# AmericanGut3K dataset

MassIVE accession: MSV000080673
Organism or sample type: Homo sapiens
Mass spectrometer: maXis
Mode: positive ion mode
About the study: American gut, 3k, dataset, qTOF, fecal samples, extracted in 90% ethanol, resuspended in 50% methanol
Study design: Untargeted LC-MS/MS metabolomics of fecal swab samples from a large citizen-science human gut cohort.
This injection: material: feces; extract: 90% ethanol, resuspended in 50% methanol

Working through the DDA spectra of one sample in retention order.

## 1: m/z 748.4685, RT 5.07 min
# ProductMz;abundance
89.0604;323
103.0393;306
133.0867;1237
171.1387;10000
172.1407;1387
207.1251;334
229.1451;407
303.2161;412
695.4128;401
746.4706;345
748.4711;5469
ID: Likely formula C34H66O16 ([M+NH4]+, ion C34H70NO16+). Likely class: Carboxylic acids and derivatives. Estimated probability 0.93.
Peak assignments: 171.1387 C10H19O2+; 303.2161 C16H31O5+; 748.4711 C34H70NO16+ (precursor)
Chance of each structure for C34H66O16 [M+NH4]+: CCCCCCCC(=O)OCCOCCOCCOCCOCCOCCOCCOCCOCCOCCOCCOCCOCC(=O)O 0.46; not listed 0.54

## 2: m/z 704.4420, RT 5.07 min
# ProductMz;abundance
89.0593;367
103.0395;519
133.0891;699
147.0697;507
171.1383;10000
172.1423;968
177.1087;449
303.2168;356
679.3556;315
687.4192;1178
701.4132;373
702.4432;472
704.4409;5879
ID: Likely formula C32H62O15 ([M+NH4]+, ion C32H66NO15+). Likely class: Carboxylic acids and derivatives. Estimated probability 0.92.
Peak assignments: 103.0395 C4H7O3+; 171.1383 C10H19O2+; 687.4192 C32H63O15+; 704.4409 C32H66NO15+ (precursor)
Chance of each structure for C32H62O15 [M+NH4]+: CCCCCCCC(=O)OCCOCCOCCOCCOCCOCCOCCOCCOCCOCCOCCOCC(=O)O 0.54; CCCCCCCC(=O)OCCOC(=O)COCCOCCOCCOCCOCCOCCOCCOCCOCCOCCO (in silico) 0.03; not listed 0.43

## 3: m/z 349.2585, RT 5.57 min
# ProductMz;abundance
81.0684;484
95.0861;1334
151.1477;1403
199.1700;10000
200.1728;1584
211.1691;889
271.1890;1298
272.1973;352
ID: Ion formula C18H37O6+; adduct and structure open. Likely class: Fatty Acyls. May be an in-source fragment. Estimated probability 1.00.
Peak assignments: 95.0861 C7H11+; 151.1477 C11H19+; 199.1700 C12H23O2+; 271.1890 C15H27O4+

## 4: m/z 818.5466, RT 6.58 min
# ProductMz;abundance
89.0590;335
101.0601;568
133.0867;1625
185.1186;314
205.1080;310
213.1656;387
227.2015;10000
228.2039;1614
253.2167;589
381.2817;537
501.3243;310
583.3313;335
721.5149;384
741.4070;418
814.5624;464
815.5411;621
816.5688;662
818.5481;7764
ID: Likely formula C39H76O16 ([M+NH4]+, ion C39H80NO16+). Estimated probability 0.91.
Peak assignments: 101.0601 C5H9O2+; 227.2015 C14H27O2+; 253.2167 C16H29O2+; 381.2817 C19H41O7+; 818.5481 C39H80NO16+ (precursor)
Chance of each structure for C39H76O16 [M+NH4]+: CCCCCCCCCCCC(=O)OCCOCCOCCOCCOCCOCCOCCOCCOCCOCCOCCOCCOCC(=O)OC 0.30; CCCCCCCCCCCC(=O)OCCOCCOCCOCCOCCOCCOCCOCCOCCOCCOCCOCCOCCC(=O)O 0.23; not listed 0.47
